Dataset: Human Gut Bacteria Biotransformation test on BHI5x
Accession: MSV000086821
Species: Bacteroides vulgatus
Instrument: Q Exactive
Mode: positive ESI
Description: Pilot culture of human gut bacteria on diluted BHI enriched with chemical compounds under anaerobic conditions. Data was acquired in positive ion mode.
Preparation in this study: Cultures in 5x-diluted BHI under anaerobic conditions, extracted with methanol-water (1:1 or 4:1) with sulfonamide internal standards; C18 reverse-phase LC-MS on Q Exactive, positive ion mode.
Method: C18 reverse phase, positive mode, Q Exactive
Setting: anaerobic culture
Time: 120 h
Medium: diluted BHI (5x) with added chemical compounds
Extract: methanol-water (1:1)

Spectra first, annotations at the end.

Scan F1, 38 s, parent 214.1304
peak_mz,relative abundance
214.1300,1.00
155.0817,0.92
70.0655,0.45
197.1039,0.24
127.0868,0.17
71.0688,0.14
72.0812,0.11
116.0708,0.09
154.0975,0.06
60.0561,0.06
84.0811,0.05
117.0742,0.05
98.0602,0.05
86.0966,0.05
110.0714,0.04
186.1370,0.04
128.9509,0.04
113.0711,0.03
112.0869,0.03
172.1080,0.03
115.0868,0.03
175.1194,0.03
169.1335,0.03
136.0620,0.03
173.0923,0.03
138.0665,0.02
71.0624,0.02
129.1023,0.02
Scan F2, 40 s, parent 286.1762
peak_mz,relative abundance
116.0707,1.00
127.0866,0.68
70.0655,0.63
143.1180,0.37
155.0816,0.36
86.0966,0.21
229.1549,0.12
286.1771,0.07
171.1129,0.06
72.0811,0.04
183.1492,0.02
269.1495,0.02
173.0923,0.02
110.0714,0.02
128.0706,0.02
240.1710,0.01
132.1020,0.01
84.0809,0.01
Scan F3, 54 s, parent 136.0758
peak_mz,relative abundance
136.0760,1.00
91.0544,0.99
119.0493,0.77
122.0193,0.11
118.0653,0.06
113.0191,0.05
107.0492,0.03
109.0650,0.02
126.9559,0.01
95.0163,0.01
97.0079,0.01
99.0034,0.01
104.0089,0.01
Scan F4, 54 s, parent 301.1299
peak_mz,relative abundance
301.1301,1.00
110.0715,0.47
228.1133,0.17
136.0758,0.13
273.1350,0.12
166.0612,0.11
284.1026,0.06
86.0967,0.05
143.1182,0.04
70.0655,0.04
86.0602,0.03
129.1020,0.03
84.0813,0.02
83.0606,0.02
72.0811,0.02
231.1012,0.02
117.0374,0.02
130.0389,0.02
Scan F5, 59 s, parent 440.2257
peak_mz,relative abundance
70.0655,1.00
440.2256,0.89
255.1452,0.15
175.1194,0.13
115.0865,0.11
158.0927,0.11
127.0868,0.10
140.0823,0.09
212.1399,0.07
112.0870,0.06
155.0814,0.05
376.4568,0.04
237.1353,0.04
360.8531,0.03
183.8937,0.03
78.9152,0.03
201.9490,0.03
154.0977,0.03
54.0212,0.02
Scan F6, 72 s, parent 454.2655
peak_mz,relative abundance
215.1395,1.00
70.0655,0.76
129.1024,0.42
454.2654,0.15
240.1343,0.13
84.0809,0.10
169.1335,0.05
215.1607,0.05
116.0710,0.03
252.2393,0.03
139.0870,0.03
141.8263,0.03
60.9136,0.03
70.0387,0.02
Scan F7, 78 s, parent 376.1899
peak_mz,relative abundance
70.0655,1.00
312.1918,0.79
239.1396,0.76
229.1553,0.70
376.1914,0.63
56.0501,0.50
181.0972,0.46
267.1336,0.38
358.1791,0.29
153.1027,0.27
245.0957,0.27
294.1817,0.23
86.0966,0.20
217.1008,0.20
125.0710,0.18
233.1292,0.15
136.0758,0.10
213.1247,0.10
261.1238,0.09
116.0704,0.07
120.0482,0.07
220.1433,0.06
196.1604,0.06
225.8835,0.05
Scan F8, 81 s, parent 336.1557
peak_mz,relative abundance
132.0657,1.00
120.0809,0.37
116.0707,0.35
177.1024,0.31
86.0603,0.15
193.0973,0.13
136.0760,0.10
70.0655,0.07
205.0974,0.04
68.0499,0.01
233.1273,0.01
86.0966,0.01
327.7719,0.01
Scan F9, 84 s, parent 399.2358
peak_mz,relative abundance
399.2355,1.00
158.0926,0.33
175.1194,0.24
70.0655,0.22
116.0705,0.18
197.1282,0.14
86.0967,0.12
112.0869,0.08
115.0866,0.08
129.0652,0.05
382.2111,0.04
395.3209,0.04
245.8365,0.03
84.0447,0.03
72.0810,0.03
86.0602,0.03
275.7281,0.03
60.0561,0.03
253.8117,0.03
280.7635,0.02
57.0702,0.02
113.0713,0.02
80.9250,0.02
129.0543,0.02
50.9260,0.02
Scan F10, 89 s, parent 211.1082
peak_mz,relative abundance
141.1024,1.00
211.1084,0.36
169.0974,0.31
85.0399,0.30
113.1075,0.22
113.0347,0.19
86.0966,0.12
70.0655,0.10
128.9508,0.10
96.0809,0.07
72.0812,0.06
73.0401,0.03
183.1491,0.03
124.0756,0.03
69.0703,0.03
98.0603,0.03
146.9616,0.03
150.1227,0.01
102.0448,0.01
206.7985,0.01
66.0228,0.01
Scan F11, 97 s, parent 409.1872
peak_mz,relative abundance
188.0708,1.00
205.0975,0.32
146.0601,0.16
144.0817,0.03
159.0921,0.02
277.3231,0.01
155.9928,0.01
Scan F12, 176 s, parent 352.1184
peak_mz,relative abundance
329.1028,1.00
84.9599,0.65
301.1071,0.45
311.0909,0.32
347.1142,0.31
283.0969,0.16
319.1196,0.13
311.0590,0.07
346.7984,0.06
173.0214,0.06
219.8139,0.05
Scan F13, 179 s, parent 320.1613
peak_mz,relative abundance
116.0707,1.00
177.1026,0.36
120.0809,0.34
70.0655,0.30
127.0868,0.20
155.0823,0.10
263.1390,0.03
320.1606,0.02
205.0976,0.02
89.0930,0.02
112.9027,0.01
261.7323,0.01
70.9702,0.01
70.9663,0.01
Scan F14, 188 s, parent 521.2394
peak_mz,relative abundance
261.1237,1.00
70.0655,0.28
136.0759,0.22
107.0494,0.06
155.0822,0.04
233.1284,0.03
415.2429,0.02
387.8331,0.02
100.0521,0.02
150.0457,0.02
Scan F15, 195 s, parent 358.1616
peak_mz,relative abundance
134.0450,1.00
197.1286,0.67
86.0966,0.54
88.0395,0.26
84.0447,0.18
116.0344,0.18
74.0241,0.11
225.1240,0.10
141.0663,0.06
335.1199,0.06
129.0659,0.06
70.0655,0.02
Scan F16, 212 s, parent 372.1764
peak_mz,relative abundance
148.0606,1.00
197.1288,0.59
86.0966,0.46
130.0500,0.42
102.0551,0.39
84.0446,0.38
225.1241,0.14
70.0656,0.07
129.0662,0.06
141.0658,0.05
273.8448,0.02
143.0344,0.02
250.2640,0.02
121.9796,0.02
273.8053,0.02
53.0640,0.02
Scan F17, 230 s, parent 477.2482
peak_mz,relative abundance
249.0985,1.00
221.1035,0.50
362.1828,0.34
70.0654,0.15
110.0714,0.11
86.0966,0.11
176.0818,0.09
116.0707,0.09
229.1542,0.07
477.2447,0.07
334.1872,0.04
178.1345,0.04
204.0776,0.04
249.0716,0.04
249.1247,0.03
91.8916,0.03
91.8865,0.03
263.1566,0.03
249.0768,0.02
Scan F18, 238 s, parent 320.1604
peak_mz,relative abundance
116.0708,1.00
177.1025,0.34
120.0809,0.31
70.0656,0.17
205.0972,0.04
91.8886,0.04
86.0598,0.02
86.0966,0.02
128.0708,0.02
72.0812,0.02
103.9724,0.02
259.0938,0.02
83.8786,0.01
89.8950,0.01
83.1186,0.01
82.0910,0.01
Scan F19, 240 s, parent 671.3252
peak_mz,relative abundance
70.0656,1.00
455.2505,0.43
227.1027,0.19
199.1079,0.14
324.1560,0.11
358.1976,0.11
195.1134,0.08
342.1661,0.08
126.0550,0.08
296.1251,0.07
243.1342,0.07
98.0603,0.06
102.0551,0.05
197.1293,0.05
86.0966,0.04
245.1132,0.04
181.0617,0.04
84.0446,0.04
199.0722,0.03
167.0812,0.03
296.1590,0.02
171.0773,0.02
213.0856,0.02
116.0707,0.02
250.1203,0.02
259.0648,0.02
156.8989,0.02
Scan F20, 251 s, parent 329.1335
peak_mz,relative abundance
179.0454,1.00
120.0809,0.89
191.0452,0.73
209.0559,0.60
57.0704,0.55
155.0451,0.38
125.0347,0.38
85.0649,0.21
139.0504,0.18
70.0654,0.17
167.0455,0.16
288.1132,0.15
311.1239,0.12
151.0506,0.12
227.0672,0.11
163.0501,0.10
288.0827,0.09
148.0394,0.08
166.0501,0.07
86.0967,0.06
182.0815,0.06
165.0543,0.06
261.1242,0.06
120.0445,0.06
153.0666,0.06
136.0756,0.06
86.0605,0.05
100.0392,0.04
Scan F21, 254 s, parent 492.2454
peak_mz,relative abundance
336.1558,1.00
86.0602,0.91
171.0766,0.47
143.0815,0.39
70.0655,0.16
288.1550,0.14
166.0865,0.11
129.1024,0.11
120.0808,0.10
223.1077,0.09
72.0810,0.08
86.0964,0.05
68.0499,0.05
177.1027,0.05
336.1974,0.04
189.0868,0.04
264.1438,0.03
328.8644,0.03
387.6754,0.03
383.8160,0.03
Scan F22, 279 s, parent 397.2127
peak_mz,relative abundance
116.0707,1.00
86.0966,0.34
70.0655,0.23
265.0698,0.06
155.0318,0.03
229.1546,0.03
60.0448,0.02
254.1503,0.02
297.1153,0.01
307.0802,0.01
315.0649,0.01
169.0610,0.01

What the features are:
F1 (214.1304): Likely formula C8H15N5O2 ([M+H]+, ion C8H16N5O2+).
Structure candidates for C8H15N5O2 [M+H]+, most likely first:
- 2-[3-[(2S)-3,6-dioxopiperazin-2-yl]propyl]guanidine, NC(N)=NCCCC1NC(=O)CNC1=O 16%
- other 84%
Peaks:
- m/z 214.1300 C8H16N5O2+ (precursor)
- m/z 197.1039 C8H13N4O2+ (loss of NH3)
- m/z 155.0817 C7H11N2O2+ (loss of CH5N3)
- m/z 154.0975 C7H12N3O+ (loss of CH4N2O)
- m/z 127.0868 C6H11N2O+ (loss of C2H5N3O)
- m/z 116.0708 C5H10NO2+ (loss of C3H6N4)
- m/z 110.0714 C5H8N3+ (loss of C3H8N2O2)
- m/z 98.0602 C5H8NO+ (loss of C3H8N4O)
- m/z 86.0966 C5H12N+ (loss of C3H4N4O2)
- m/z 84.0811 C5H10N+ (loss of C3H6N4O2)
- m/z 72.0812 C4H10N+ (loss of C4H6N4O2)
- m/z 70.0655 C4H8N+ (loss of C4H8N4O2)
F2 (286.1762): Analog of H-Gly-Gly-Pro-OH (NCC(=O)NCC(=O)N1CCCC1C(=O)O); mass difference +56.0626, +C4H8. (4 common, 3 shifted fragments) That gives C13H23N3O4 ([M+H]+). Treat the relationship as a lead only.
Peaks:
- m/z 286.1771 C13H24N3O4+ (precursor)
- m/z 269.1495 C13H21N2O4+ (loss of NH3)
- m/z 229.1549 C11H21N2O3+ (loss of C2H3NO)
- m/z 183.1492 C10H19N2O+ (loss of C3H5NO3)
- m/z 173.0923 C7H13N2O3+ (loss of C6H11NO)
- m/z 171.1129 C8H15N2O2+ (loss of C5H9NO2)
- m/z 155.0816 C7H11N2O2+ (loss of C6H13NO2)
- m/z 143.1180 C7H15N2O+ (loss of C6H9NO3)
- m/z 128.0706 C6H10NO2+ (loss of C7H14N2O2)
- m/z 127.0866 C6H11N2O+ (loss of C7H13NO3)
- m/z 116.0707 C5H10NO2+ (loss of C8H14N2O2)
- m/z 70.0655 C4H8N+
F3 (136.0758): Ion formula C8H10NO+; adduct and structure open. Possibly formed in the source.
Peaks:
- m/z 136.0760 C8H10NO+ (precursor)
- m/z 119.0493 C8H7O+ (loss of NH3)
- m/z 118.0653 C8H8N+ (loss of H2O)
- m/z 91.0544 C7H7+ (loss of CH3NO)
F4 (301.1299): Ion formula C15H17N4O3+; adduct and structure open. Class: Carboxylic acids and derivatives.
Structure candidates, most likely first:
- YH dipeptide, NC(Cc1ccc(O)cc1)C(=O)NC(Cc1cnc[nH]1)C(=O)O as [M+H-H2O]+ 24%
- histidyltyrosine, NC(Cc1cnc[nH]1)C(=O)NC(Cc1ccc(O)cc1)C(=O)O as [M+H-H2O]+ 5%
- O=C1NC(Cc2cnc[nH]2)C(=O)NC1Cc1ccc(O)cc1 as [M+H]+ (in silico) 3%
- other 68%
Peaks:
- m/z 301.1301 C15H17N4O3+ (precursor)
- m/z 284.1026 C15H14N3O3+ (loss of NH3)
- m/z 273.1350 C14H17N4O2+ (loss of CO)
- m/z 228.1133 C13H14N3O+ (loss of C2H3NO2)
- m/z 166.0612 C7H8N3O2+ (loss of C8H9NO)
- m/z 136.0758 C8H10NO+ (loss of C7H7N3O2)
- m/z 110.0715 C5H8N3+ (loss of C10H9NO3)
- m/z 86.0967 C5H12N+
- m/z 86.0602 C4H8NO+
- m/z 84.0813 C5H10N+
- m/z 83.0606 C4H7N2+
- m/z 72.0811 C4H10N+
- m/z 70.0655 C4H8N+
F5 (440.2257): Likely formula C18H29N7O6 ([M+H]+, ion C18H30N7O6+). Class: Polypeptides.
Structure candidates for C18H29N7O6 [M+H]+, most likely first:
- N=C(N)NCCCC(NC(=O)C1CCCN1C(=O)CNC(=O)C1CCC(=O)N1)C(=O)O (in silico) 16%
- other 84%
Peaks:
- m/z 440.2256 C18H30N7O6+ (precursor)
- m/z 255.1452 C11H19N4O3+ (loss of C7H11N3O3)
- m/z 212.1399 C10H18N3O2+
- m/z 175.1194 C6H15N4O2+
- m/z 158.0927 C6H12N3O2+
- m/z 155.0814 C7H11N2O2+
- m/z 140.0823 C6H10N3O+
- m/z 127.0868 C6H11N2O+
- m/z 115.0865 C5H11N2O+
- m/z 112.0870 C5H10N3+
- m/z 70.0655 C4H8N+
F6 (454.2655): Likely formula C21H35N5O6 ([M+H]+, ion C21H36N5O6+). Class: Polypeptides.
Structure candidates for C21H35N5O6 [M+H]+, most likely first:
- CC(C)C(NC(=O)C1CCCN1C(=O)C(CCCCN)NC(=O)C1CCC(=O)N1)C(=O)O (in silico) 21%
- other 79%
Peaks:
- m/z 454.2654 C21H36N5O6+ (precursor)
- m/z 240.1343 C11H18N3O3+
- m/z 215.1395 C10H19N2O3+
- m/z 169.1335 C9H17N2O+
- m/z 129.1024 C6H13N2O+
- m/z 84.0809 C5H10N+
- m/z 70.0655 C4H8N+
F7 (376.1899): Likely formula C16H29N3O5S ([M+H]+, ion C16H30N3O5S+).
Structure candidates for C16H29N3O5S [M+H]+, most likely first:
- CCC(C)C(NC(=O)C1CCCN1C(=O)C(N)CCS(C)=O)C(=O)O (in silico) 12%
- CC(C)CC(NC(=O)C1CCCN1C(=O)C(N)CCS(C)=O)C(=O)O (in silico) 6%
- other 82%
Peaks:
- m/z 376.1914 C16H30N3O5S+ (precursor)
- m/z 358.1791 C16H28N3O4S+ (loss of H2O)
- m/z 312.1918 C15H26N3O4+ (loss of CH4OS)
- m/z 294.1817 C15H24N3O3+ (loss of CH6O2S)
- m/z 267.1336 C13H19N2O4+ (loss of C3H11NOS)
- m/z 261.1238 C14H17N2O3+ (loss of C2H13NO2S)
- m/z 245.0957 C10H17N2O3S+ (loss of C6H13NO2)
- m/z 239.1396 C12H19N2O3+ (loss of C4H11NO2S)
- m/z 233.1292 C13H17N2O2+ (loss of C3H13NO3S)
- m/z 229.1553 C11H21N2O3+ (loss of C5H9NO2S)
- m/z 217.1008 C9H17N2O2S+ (loss of C7H13NO3)
- m/z 181.0972 C9H13N2O2+ (loss of C7H17NO3S)
- m/z 153.1027 C8H13N2O+
- m/z 136.0758 C8H10NO+
- m/z 125.0710 C6H9N2O+
- m/z 120.0482 C4H10NOS+
- m/z 116.0704 C5H10NO2+
- m/z 86.0966 C5H12N+
- m/z 70.0655 C4H8N+
- m/z 56.0501 C3H6N+
F8 (336.1557): Likely formula C16H21N3O5 ([M+H]+, ion C16H22N3O5+). Class: Carboxylic acids and derivatives.
Structure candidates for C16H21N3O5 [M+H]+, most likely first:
- NCC(=O)NC(Cc1ccccc1)C(=O)N1CC(O)CC1C(=O)O (in silico) 13%
- NC(Cc1ccccc1)C(=O)NCC(=O)N1CC(O)CC1C(=O)O (in silico) 8%
- other 79%
Peaks:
- m/z 205.0974 C11H13N2O2+ (loss of C5H9NO3)
- m/z 193.0973 C10H13N2O2+ (loss of C6H9NO3)
- m/z 177.1024 C10H13N2O+ (loss of C6H9NO4)
- m/z 136.0760 C8H10NO+
- m/z 132.0657 C5H10NO3+
- m/z 120.0809 C8H10N+
- m/z 116.0707 C5H10NO2+
- m/z 86.0603 C4H8NO+
- m/z 70.0655 C4H8N+
F9 (399.2358): Likely formula C17H30N6O5 ([M+H]+, ion C17H31N6O5+). Class: Polypeptides.
Structure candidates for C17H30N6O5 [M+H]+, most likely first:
- CC(C)CC(NC(=O)C1CCC(=O)N1)C(=O)NC(CCCN=C(N)N)C(=O)O 45%
- Pyroglutamylisoleucylarginine, CCC(C)C(NC(=O)C1CCC(=O)N1)C(=O)NC(CCCN=C(N)N)C(=O)O 12%
- other 43%
Peaks:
- m/z 399.2355 C17H31N6O5+ (precursor)
- m/z 197.1282 C10H17N2O2+
- m/z 175.1194 C6H15N4O2+
- m/z 158.0926 C6H12N3O2+
- m/z 129.0652 C5H9N2O2+
- m/z 129.0543 C6H9O3+
- m/z 116.0705 C5H10NO2+
- m/z 115.0866 C5H11N2O+
- m/z 113.0713 C5H9N2O+
- m/z 112.0869 C5H10N3+
- m/z 86.0967 C5H12N+
- m/z 86.0602 C4H8NO+
- m/z 84.0447 C4H6NO+
- m/z 72.0810 C4H10N+
- m/z 70.0655 C4H8N+
- m/z 57.0702 C4H9+
F10 (211.1082): Ion formula C10H15N2O3+; adduct and structure open. Class: Carboxylic acids and derivatives.
Peaks:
- m/z 211.1084 C10H15N2O3+ (precursor)
- m/z 169.0974 C8H13N2O2+ (loss of C2H2O)
- m/z 141.1024 C7H13N2O+ (loss of C3H2O2)
- m/z 113.1075 C6H13N2+ (loss of C4H2O3)
- m/z 113.0347 C4H5N2O2+ (loss of C6H10O)
- m/z 96.0809 C6H10N+ (loss of C4H5NO3)
- m/z 86.0966 C5H12N+ (loss of C5H3NO3)
- m/z 85.0399 C3H5N2O+ (loss of C7H10O2)
- m/z 72.0812 C4H10N+ (loss of C6H5NO3)
- m/z 70.0655 C4H8N+ (loss of C6H7NO3)
F11 (409.1872): Ion formula C22H25N4O4+; adduct and structure open. Class: Indoles and derivatives.
Structure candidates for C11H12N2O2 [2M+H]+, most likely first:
- Tryptophan, NC(Cc1c[nH]c2ccccc12)C(=O)O 30%
- other 70%
Peaks:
- m/z 205.0975 C11H13N2O2+
- m/z 188.0708 C11H10NO2+
- m/z 146.0601 C9H8NO+
F12 (352.1184): No annotation.
F13 (320.1613): Likely formula C16H21N3O4 ([M+H]+, ion C16H22N3O4+). Class: Carboxylic acids and derivatives.
Structure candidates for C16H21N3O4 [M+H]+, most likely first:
- Gly-Phe-Pro, NCC(=O)NC(Cc1ccccc1)C(=O)N1CCCC1C(=O)O 28%
- Phe-Gly-Pro, NC(Cc1ccccc1)C(=O)NCC(=O)N1CCCC1C(=O)O 9%
- other 63%
Peaks:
- m/z 320.1606 C16H22N3O4+ (precursor)
- m/z 177.1026 C10H13N2O+ (loss of C6H9NO3)
- m/z 155.0823 C7H11N2O2+ (loss of C9H11NO2)
- m/z 127.0868 C6H11N2O+ (loss of C10H11NO3)
- m/z 120.0809 C8H10N+
- m/z 116.0707 C5H10NO2+
- m/z 70.0655 C4H8N+
F14 (521.2394): Ion formula C28H33N4O6+; adduct and structure open. Class: Carboxylic acids and derivatives.
Peaks:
- m/z 261.1237 C14H17N2O3+
- m/z 136.0759 C8H10NO+
- m/z 107.0494 C7H7O+
- m/z 70.0655 C4H8N+
F15 (358.1616): Likely formula C15H23N3O7 ([M+H]+, ion C15H24N3O7+).
Structure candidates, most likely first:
- CC(C)CC(NC(=O)C1CCC(=O)N1)C(=O)NC(CC(=O)O)C(=O)O as [M+H]+ (in silico) 16%
- Glu-Leu-Asp, CC(C)CC(NC(=O)C(N)CCC(=O)O)C(=O)NC(CC(=O)O)C(=O)O as [M+H-H2O]+ 4%
- other 80%
Peaks:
- m/z 225.1240 C11H17N2O3+ (loss of C4H7NO4)
- m/z 197.1286 C10H17N2O2+ (loss of C5H7NO5)
- m/z 141.0663 C6H9N2O2+
- m/z 134.0450 C4H8NO4+
- m/z 129.0659 C5H9N2O2+
- m/z 116.0344 C4H6NO3+
- m/z 88.0395 C3H6NO2+
- m/z 86.0966 C5H12N+
- m/z 84.0447 C4H6NO+
- m/z 74.0241 C2H4NO2+
F16 (372.1764): Likely formula C16H25N3O7 ([M+H]+, ion C16H26N3O7+). Class: Polypeptides.
Structure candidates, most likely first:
- CC(C)CC(NC(=O)C1CCC(=O)N1)C(=O)NC(CCC(=O)O)C(=O)O as [M+H]+ (in silico) 15%
- Glu-Leu-Glu, CC(C)CC(NC(=O)C(N)CCC(=O)O)C(=O)NC(CCC(=O)O)C(=O)O as [M+H-H2O]+ 10%
- other 75%
Peaks:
- m/z 225.1241 C11H17N2O3+ (loss of C5H9NO4)
- m/z 197.1288 C10H17N2O2+ (loss of C6H9NO5)
- m/z 148.0606 C5H10NO4+
- m/z 141.0658 C6H9N2O2+
- m/z 130.0500 C5H8NO3+
- m/z 129.0662 C5H9N2O2+
- m/z 102.0551 C4H8NO2+
- m/z 86.0966 C5H12N+
- m/z 84.0446 C4H6NO+
- m/z 70.0656 C4H8N+
F17 (477.2482): Likely formula C22H32N6O6 ([M+H]+, ion C22H33N6O6+). Class: Polypeptides.
Structure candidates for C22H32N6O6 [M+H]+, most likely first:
- CC(C)CC(NC(=O)C(Cc1cnc[nH]1)NC(=O)C1CCC(=O)N1)C(=O)N1CCCC1C(=O)O (in silico) 17%
- other 83%
Peaks:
- m/z 477.2447 C22H33N6O6+ (precursor)
- m/z 362.1828 C17H24N5O4+ (loss of C5H9NO2)
- m/z 334.1872 C16H24N5O3+ (loss of C6H9NO3)
- m/z 249.0985 C11H13N4O3+
- m/z 229.1542 C11H21N2O3+
- m/z 221.1035 C10H13N4O2+
- m/z 178.1345 C10H16N3+
- m/z 176.0818 C9H10N3O+
- m/z 116.0707 C5H10NO2+
- m/z 110.0714 C5H8N3+
- m/z 86.0966 C5H12N+
- m/z 70.0654 C4H8N+
F18 (320.1604): Likely formula C16H21N3O4 ([M+H]+, ion C16H22N3O4+). Class: Carboxylic acids and derivatives.
Structure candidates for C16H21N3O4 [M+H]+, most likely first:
- Gly-Phe-Pro, NCC(=O)NC(Cc1ccccc1)C(=O)N1CCCC1C(=O)O 37%
- Phe-Gly-Pro, NC(Cc1ccccc1)C(=O)NCC(=O)N1CCCC1C(=O)O 9%
- other 54%
Peaks:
- m/z 177.1025 C10H13N2O+ (loss of C6H9NO3)
- m/z 120.0809 C8H10N+
- m/z 116.0708 C5H10NO2+
- m/z 70.0656 C4H8N+
F19 (671.3252): Likely formula C29H46N6O12 ([M+H]+, ion C29H47N6O12+). Class: Polypeptides.
Peaks:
- m/z 358.1976 C16H28N3O6+
- m/z 342.1661 C15H24N3O6+
- m/z 324.1560 C15H22N3O5+
- m/z 296.1251 C13H18N3O5+
- m/z 245.1132 C10H17N2O5+
- m/z 243.1342 C11H19N2O4+
- m/z 227.1027 C10H15N2O4+
- m/z 199.1079 C9H15N2O3+
- m/z 197.1293 C10H17N2O2+
- m/z 195.1134 C10H15N2O2+
- m/z 181.0617 C8H9N2O3+
- m/z 126.0550 C6H8NO2+
- m/z 102.0551 C4H8NO2+
- m/z 98.0603 C5H8NO+
- m/z 86.0966 C5H12N+
- m/z 70.0656 C4H8N+
F20 (329.1335): Likely formula C14H20N2O7 ([M+H]+, ion C14H21N2O7+).
Peaks:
- m/z 311.1239 C14H19N2O6+ (loss of H2O)
- m/z 227.0672 C9H11N2O5+ (loss of C5H10O2)
- m/z 209.0559 C9H9N2O4+ (loss of C5H12O3)
- m/z 182.0815 C9H12NO3+ (loss of C5H9NO4)
- m/z 179.0454 C8H7N2O3+ (loss of C6H14O4)
- m/z 167.0455 C7H7N2O3+ (loss of C7H14O4)
- m/z 166.0501 C8H8NO3+ (loss of C6H13NO4)
- m/z 165.0543 C9H9O3+ (loss of C5H12N2O4)
- m/z 163.0501 C8H7N2O2+ (loss of C6H14O5)
- m/z 155.0451 C6H7N2O3+ (loss of C8H14O4)
- m/z 153.0666 C7H9N2O2+ (loss of C7H12O5)
- m/z 151.0506 C7H7N2O2+ (loss of C7H14O5)
- m/z 148.0394 C8H6NO2+ (loss of C6H15NO5)
- m/z 139.0504 C6H7N2O2+ (loss of C8H14O5)
- m/z 136.0756 C8H10NO+ (loss of C6H11NO6)
- m/z 125.0347 C5H5N2O2+
- m/z 120.0809 C8H10N+
- m/z 120.0445 C7H6NO+
- m/z 86.0967 C5H12N+
- m/z 86.0605 C4H8NO+
- m/z 85.0649 C5H9O+
- m/z 70.0654 C4H8N+
- m/z 57.0704 C4H9+
F21 (492.2454): Likely formula C23H33N5O7 ([M+H]+, ion C23H34N5O7+). Class: Carboxylic acids and derivatives.
Structure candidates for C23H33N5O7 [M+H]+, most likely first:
- CC(C)C(NC(=O)CN)C(=O)N1CC(O)CC1C(=O)NCC(=O)NC(Cc1ccccc1)C(=O)O (in silico) 19%
- other 81%
Peaks:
- m/z 336.1558 C16H22N3O5+ (loss of C7H12N2O2)
- m/z 288.1550 C12H22N3O5+
- m/z 223.1077 C11H15N2O3+
- m/z 177.1027 C10H13N2O+
- m/z 171.0766 C7H11N2O3+
- m/z 166.0865 C9H12NO2+
- m/z 143.0815 C6H11N2O2+
- m/z 129.1024 C6H13N2O+
- m/z 120.0808 C8H10N+
- m/z 86.0964 C5H12N+
- m/z 86.0602 C4H8NO+
- m/z 72.0810 C4H10N+
- m/z 70.0655 C4H8N+
- m/z 68.0499 C4H6N+
F22 (397.2127): C23H29N2O4+ fits the precursor and fragments; [M+H]+ of C23H28N2O4. Structure not assigned.
Peaks:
- m/z 116.0707 C5H10NO2+
- m/z 86.0966 C5H12N+
- m/z 70.0655 C4H8N+
